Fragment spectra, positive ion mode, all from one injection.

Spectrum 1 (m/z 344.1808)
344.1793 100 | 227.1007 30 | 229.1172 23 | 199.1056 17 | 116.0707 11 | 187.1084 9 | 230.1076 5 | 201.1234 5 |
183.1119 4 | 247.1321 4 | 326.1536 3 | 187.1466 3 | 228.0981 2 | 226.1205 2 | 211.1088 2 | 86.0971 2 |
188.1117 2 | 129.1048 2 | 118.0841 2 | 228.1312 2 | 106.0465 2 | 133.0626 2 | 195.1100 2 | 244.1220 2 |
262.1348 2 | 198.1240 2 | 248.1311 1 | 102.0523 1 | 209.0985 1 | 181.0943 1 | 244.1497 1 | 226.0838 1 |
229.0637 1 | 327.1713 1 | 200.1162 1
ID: C15H26N3O6+; most likely C15H25N3O6 as [M+H]+. No structure assigned. Elutes at 0.8 min.
Annotated peaks: m/z 344.1793 precursor; m/z 229.1172 C10H17N2O4+; m/z 228.1312 C10H18N3O3+; m/z 228.0981 C9H14N3O4+; m/z 227.1007 C10H15N2O4+; m/z 226.1205 C10H16N3O3+; m/z 211.1088 C10H15N2O3+; m/z 201.1234 C9H17N2O3+; m/z 200.1162 C12H14N3+; m/z 199.1056 C9H15N2O3+; m/z 198.1240 C9H16N3O2+; m/z 187.1466 C14H19+; m/z 187.1084 C8H15N2O3+; m/z 183.1119 C9H15N2O2+; m/z 116.0707 C5H10NO2+; m/z 86.0971 C5H12N+

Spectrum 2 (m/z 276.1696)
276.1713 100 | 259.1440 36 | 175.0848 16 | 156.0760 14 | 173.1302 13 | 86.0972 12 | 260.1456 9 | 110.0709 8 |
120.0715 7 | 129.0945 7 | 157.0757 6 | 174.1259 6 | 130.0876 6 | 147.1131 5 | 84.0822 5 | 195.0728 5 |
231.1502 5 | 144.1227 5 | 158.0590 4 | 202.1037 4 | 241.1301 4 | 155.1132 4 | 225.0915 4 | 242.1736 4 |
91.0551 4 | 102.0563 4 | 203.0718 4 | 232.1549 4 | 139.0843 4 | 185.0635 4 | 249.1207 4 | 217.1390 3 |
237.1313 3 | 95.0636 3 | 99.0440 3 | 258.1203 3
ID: Tentative composition C15H22N3O2+. Elutes at 0.9 min.
Annotated peaks: m/z 276.1713 precursor; m/z 259.1440 C15H19N2O2+ loss of NH3; m/z 231.1502 C14H19N2O+ loss of CH3NO; m/z 175.0848 C10H11N2O+; m/z 174.1259 C12H16N+; m/z 158.0590 C10H8NO+; m/z 157.0757 C10H9N2+; m/z 156.0760 C6H10N3O2+; m/z 147.1131 C6H15N2O2+; m/z 130.0876 C6H12NO2+; m/z 110.0709 C5H8N3+; m/z 102.0563 C4H8NO2+; m/z 99.0440 C5H7O2+; m/z 91.0551 C7H7+; m/z 86.0972 C5H12N+; m/z 84.0822 C5H10N+

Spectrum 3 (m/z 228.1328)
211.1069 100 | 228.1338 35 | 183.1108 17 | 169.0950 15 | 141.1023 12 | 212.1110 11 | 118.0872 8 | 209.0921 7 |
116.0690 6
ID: C10H18N3O3+; most likely C10H17N3O3 as [M+H]+. No structure assigned. Elutes at 1.0 min.
Annotated peaks: m/z 228.1338 precursor; m/z 211.1069 C10H15N2O3+ loss of NH3; m/z 183.1108 C9H15N2O2+ loss of CH3NO; m/z 169.0950 C8H13N2O2+ loss of C2H5NO; m/z 141.1023 C7H13N2O+ loss of C3H5NO2; m/z 118.0872 C5H12NO2+; m/z 116.0690 C5H10NO2+
Possible structures for C10H17N3O3 [M+H]+ (probability): Cordycedipeptide A, CCC(C)C1NC(=O)C(CC(N)=O)NC1=O: 34%; CC(C)CC1NC(=O)C(CC(N)=O)NC1=O: 12%; other: 54%

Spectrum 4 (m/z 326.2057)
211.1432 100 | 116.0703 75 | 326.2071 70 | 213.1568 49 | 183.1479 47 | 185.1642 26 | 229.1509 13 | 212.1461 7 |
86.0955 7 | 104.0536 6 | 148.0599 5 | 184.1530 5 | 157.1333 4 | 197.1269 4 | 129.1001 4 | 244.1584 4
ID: C16H28N3O4+; most likely C16H27N3O4 as [M+H]+. No structure assigned. Elutes at 2.1 min.
Annotated peaks: m/z 326.2071 precursor; m/z 211.1432 C11H19N2O2+; m/z 197.1269 C10H17N2O2+; m/z 185.1642 C10H21N2O+; m/z 183.1479 C10H19N2O+; m/z 157.1333 C8H17N2O+; m/z 148.0599 C5H10NO4+; m/z 116.0703 C5H10NO2+; m/z 86.0955 C5H12N+
Possible structures for C16H27N3O4 [M+H]+ (probability): Pro-Ile-Pro, CCC(C)C(NC(=O)C1CCCN1)C(=O)N1CCCC1C(=O)O: 22%; Pro-Leu-Pro, CC(C)CC(NC(=O)C1CCCN1)C(=O)N1CCCC1C(=O)O: 11%; Ile-Pro-Pro, CCC(C)C(N)C(=O)N1CCCC1C(=O)N1CCCC1C(=O)O: 7%; other: 60%

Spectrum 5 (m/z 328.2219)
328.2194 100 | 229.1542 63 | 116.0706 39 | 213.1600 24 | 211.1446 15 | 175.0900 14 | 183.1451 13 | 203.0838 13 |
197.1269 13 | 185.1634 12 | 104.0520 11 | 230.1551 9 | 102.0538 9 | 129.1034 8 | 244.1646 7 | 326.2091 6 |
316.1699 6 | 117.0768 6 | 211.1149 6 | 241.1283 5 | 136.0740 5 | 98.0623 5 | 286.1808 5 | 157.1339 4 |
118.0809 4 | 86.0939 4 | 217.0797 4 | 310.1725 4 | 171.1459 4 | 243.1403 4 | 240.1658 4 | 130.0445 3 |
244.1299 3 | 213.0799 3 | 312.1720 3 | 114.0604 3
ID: C16H30N3O4+; most likely C16H29N3O4 as [M+H]+. No structure assigned. Elutes at 2.2 min.
Annotated peaks: m/z 328.2194 precursor; m/z 244.1646 C11H22N3O3+ loss of C5H8O; m/z 244.1299 C10H18N3O4+ loss of C6H12; m/z 229.1542 C11H21N2O3+ loss of C5H9NO; m/z 213.1600 C11H21N2O2+; m/z 211.1446 C11H19N2O2+; m/z 197.1269 C10H17N2O2+; m/z 185.1634 C10H21N2O+; m/z 157.1339 C8H17N2O+; m/z 136.0740 C8H10NO+; m/z 129.1034 C6H13N2O+; m/z 116.0706 C5H10NO2+; m/z 102.0538 C4H8NO2+
Possible structures for C16H29N3O4 [M+H]+ (probability): Val-Leu-Pro, CC(C)CC(NC(=O)C(N)C(C)C)C(=O)N1CCCC1C(=O)O: 6%; Diprotin B, CC(C)CC(NC(=O)C1CCCN1C(=O)C(N)C(C)C)C(=O)O: 5%; Ile-Val-Pro, CCC(C)C(N)C(=O)NC(C(=O)N1CCCC1C(=O)O)C(C)C: 3%; other: 86%

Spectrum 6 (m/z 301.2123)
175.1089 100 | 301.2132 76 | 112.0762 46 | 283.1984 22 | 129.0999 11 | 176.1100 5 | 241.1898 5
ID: C15H29N2O4+; most likely C15H28N2O4 as [M+H]+. No structure assigned. Likely class: Carboxylic acids and derivatives. Elutes at 3.7 min.
Annotated peaks: m/z 301.2132 precursor; m/z 283.1984 C15H27N2O3+ loss of H2O; m/z 241.1898 C13H25N2O2+ loss of C2H4O2; m/z 175.1089 C7H15N2O3+; m/z 112.0762 C6H10NO+
Possible structures for C15H28N2O4 [M+H]+ (probability): CCCCCCCC(=O)NC(CCCNC(C)=O)C(=O)O (in silico): 12%; CCCCCCCC(=O)NCCCC(NC(C)=O)C(=O)O (in silico): 10%; other: 78%

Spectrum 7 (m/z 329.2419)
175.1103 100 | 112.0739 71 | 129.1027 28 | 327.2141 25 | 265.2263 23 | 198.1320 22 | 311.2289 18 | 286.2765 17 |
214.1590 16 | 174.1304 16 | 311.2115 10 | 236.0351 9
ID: C17H33N2O4+; most likely C17H32N2O4 as [M+H]+. No structure assigned. Likely class: Carboxylic acids and derivatives. Elutes at 4.5 min.
Annotated peaks: m/z 311.2289 C17H31N2O3+ loss of H2O; m/z 265.2263 C16H29N2O+ loss of CH2O2 + H2O; m/z 214.1590 C15H20N+; m/z 175.1103 C12H15O+; m/z 129.1027 C6H13N2O+; m/z 112.0739 C6H10NO+
Possible structures for C17H32N2O4 [M+H]+ (probability): CCCCCCCCCC(=O)NC(CCCNC(C)=O)C(=O)O (in silico): 13%; CCCCCCCCCC(=O)NCCCC(NC(C)=O)C(=O)O (in silico): 10%; other: 77%

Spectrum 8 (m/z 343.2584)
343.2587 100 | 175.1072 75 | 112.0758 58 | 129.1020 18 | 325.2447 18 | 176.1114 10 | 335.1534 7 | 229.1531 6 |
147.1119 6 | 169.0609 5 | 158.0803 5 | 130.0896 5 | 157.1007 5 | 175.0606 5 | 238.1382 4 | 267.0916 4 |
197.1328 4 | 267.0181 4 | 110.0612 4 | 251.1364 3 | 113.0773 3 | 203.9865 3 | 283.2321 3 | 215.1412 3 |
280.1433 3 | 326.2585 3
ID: C18H35N2O4+; most likely C18H34N2O4 as [M+H]+. No structure assigned. Likely class: Carboxylic acids and derivatives. Elutes at 4.7 min.
Annotated peaks: m/z 343.2587 precursor; m/z 325.2447 C18H33N2O3+ loss of H2O; m/z 229.1531 C11H21N2O3+; m/z 197.1328 C15H17+; m/z 175.1072 C7H15N2O3+; m/z 169.0609 C7H9N2O3+; m/z 158.0803 C7H12NO3+; m/z 157.1007 C12H13+; m/z 147.1119 C6H15N2O2+; m/z 129.1020 C6H13N2O+; m/z 112.0758 C6H10NO+; m/z 110.0612 C6H8NO+
Possible structures for C18H34N2O4 [M+H]+ (probability): CCCCCCCCCCC(=O)NC(CCCNC(C)=O)C(=O)O (in silico): 11%; CCCCCCCCCCC(=O)NCCCC(NC(C)=O)C(=O)O (in silico): 3%; other: 86%

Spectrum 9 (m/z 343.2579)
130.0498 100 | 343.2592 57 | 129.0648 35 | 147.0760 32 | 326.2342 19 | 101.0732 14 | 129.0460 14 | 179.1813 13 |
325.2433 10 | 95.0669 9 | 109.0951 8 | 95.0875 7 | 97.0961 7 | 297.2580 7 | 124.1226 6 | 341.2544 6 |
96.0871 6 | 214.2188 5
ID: C18H35N2O4+; most likely C18H34N2O4 as [M+H]+. No structure assigned. Likely class: Carboxylic acids and derivatives. Elutes at 5.2 min.
Annotated peaks: m/z 326.2342 C18H32NO4+ loss of NH3; m/z 214.2188 C13H28NO+; m/z 179.1813 C13H23+; m/z 147.0760 C5H11N2O3+; m/z 130.0498 C5H8NO3+; m/z 129.0648 C5H9N2O2+; m/z 129.0460 C8H5N2+

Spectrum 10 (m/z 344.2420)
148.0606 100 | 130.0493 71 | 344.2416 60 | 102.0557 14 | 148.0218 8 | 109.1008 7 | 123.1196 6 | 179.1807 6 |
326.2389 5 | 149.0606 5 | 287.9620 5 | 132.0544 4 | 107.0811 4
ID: C18H34NO5+; most likely C18H33NO5 as [M+H]+. No structure assigned. Likely class: Carboxylic acids and derivatives. Elutes at 5.5 min.
Annotated peaks: m/z 344.2416 precursor; m/z 179.1807 C13H23+; m/z 149.0606 C9H9O2+; m/z 148.0606 C5H10NO4+; m/z 130.0493 C5H8NO3+; m/z 109.1008 C8H13+; m/z 102.0557 C4H8NO2+

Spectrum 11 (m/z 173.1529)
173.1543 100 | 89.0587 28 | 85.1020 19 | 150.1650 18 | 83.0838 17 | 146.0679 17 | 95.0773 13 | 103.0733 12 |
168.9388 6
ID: C10H21O2+; most likely C10H20O2 as [M+H]+. No structure assigned. Elutes at 5.5 min.
Annotated peaks: m/z 173.1543 precursor; m/z 103.0733 C5H11O2+ loss of C5H10; m/z 85.1020 C6H13+ loss of C4H8O2; m/z 83.0838 C6H11+ loss of C4H10O2
Possible structures for C10H20O2 [M+H]+ (probability): Capric acid, CCCCCCCCCC(=O)O: 37%; Hexyl butyrate, CCCCCCOC(=O)CCC: 5%; other: 58%

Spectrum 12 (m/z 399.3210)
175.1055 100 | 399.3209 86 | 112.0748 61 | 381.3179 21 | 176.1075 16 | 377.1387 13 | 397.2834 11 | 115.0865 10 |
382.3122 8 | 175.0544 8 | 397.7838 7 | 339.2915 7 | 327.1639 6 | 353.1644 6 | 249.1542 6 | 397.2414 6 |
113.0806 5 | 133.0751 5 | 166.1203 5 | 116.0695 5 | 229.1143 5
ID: C22H43N2O4+; most likely C22H42N2O4 as [M+H]+. No structure assigned. Likely class: Carboxylic acids and derivatives. Elutes at 6.0 min.
Annotated peaks: m/z 399.3209 precursor; m/z 339.2915 C21H39O3+ loss of CH4N2O; m/z 175.1055 C7H15N2O3+; m/z 133.0751 C8H9N2+; m/z 116.0695 C5H10NO2+; m/z 115.0865 C5H11N2O+; m/z 112.0748 C6H10NO+
Possible structures for C22H42N2O4 [M+H]+ (probability): CCCCCCCCCCCCCCC(=O)NC(CCCNC(C)=O)C(=O)O (in silico): 15%; CCCCCCCCCCCCCCC(=O)NCCCC(NC(C)=O)C(=O)O (in silico): 5%; other: 80%

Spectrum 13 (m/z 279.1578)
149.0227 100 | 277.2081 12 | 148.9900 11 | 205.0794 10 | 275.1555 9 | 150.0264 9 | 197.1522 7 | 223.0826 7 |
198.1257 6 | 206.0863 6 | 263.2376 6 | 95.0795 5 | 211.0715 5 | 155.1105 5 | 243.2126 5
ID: C16H23O4+; most likely C16H22O4 as [M+H]+. No structure assigned. Likely class: Benzene and substituted derivatives. Elutes at 6.3 min.
Annotated peaks: m/z 197.1522 C12H21O2+ loss of C4H2O2; m/z 149.0227 C8H5O3+
Possible structures for C16H22O4 [M+H]+ (probability): Dibutyl phthalate, CCCCOC(=O)c1ccccc1C(=O)OCCCC: 16%; Octyl hydrogen phthalate, CCCCCCCCOC(=O)c1ccccc1C(=O)O: 3%; Diisobutyl phthalate, CC(C)COC(=O)c1ccccc1C(=O)OCC(C)C: 3%; other: 78%

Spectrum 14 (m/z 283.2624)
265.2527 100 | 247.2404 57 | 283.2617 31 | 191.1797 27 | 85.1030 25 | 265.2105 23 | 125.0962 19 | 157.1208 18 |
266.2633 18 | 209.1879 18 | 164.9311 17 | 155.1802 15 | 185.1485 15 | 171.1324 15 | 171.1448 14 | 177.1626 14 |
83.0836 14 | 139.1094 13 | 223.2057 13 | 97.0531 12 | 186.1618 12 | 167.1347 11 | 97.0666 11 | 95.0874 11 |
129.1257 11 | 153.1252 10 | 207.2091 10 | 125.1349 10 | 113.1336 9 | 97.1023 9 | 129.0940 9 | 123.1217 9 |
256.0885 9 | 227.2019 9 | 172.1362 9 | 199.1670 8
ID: The ion is C18H35O2+. Elutes at 6.4 min.
Annotated peaks: m/z 283.2617 precursor; m/z 265.2527 C18H33O+ loss of H2O; m/z 247.2404 C18H31+ loss of 2 H2O; m/z 227.2019 C14H27O2+ loss of C4H8; m/z 223.2057 C15H27O+ loss of C3H8O; m/z 209.1879 C14H25O+ loss of C4H10O; m/z 207.2091 C15H27+ loss of C3H8O2; m/z 199.1670 C12H23O2+ loss of C6H12; m/z 157.1208 C9H17O2+; m/z 155.1802 C11H23+; m/z 129.1257 C8H17O+; m/z 125.0962 C8H13O+; m/z 113.1336 C8H17+; m/z 97.1023 C7H13+; m/z 97.0666 C6H9O+; m/z 83.0836 C6H11+

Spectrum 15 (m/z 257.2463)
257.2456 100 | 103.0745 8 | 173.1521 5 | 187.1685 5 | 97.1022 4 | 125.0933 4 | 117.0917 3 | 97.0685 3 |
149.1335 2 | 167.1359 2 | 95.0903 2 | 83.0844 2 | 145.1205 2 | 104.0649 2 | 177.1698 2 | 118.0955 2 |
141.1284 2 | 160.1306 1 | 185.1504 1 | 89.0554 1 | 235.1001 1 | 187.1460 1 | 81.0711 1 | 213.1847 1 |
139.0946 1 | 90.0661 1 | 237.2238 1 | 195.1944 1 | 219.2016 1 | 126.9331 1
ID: C16H33O2+; most likely C16H32O2 as [M+H]+. No structure assigned. Elutes at 7.6 min.
Annotated peaks: m/z 257.2456 precursor; m/z 213.1847 C13H25O2+ loss of C3H8; m/z 187.1685 C11H23O2+ loss of C5H10; m/z 173.1521 C10H21O2+ loss of C6H12; m/z 145.1205 C8H17O2+; m/z 141.1284 C9H17O+; m/z 117.0917 C6H13O2+; m/z 103.0745 C5H11O2+; m/z 97.1022 C7H13+; m/z 83.0844 C6H11+; m/z 81.0711 C6H9+
Possible structures for C16H32O2 [M+H]+ (probability): Methyl pentadecanoate, CCCCCCCCCCCCCCC(=O)OC: 46%; Palmitic acid, CCCCCCCCCCCCCCCC(=O)O: 3%; other: 51%

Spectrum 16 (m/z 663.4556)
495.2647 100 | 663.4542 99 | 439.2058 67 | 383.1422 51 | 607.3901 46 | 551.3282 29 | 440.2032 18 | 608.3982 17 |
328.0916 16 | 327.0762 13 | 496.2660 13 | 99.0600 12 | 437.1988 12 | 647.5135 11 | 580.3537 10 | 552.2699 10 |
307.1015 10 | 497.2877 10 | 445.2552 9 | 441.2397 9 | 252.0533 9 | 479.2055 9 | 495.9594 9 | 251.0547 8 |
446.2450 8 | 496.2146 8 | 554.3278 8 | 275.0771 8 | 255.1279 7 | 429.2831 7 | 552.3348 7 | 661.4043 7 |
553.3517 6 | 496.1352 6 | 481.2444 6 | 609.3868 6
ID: The ion is C42H64O4P+. Elutes at 9.0 min.
Annotated peaks: m/z 663.4542 precursor; m/z 607.3901 C38H56O4P+ loss of C4H8; m/z 551.3282 C34H48O4P+; m/z 495.2647 C30H40O4P+; m/z 481.2444 C29H38O4P+; m/z 439.2058 C26H32O4P+; m/z 383.1422 C22H24O4P+

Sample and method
Organism: Staphylococcus epidermidis
MS platform: maXis
Medium: Tryptic Soy Broth
Extract: methanol
Setting: healthy human skin isolate
Material: bacterial culture supernatant extract
Dataset: Staphylococcus healthy skin isolates
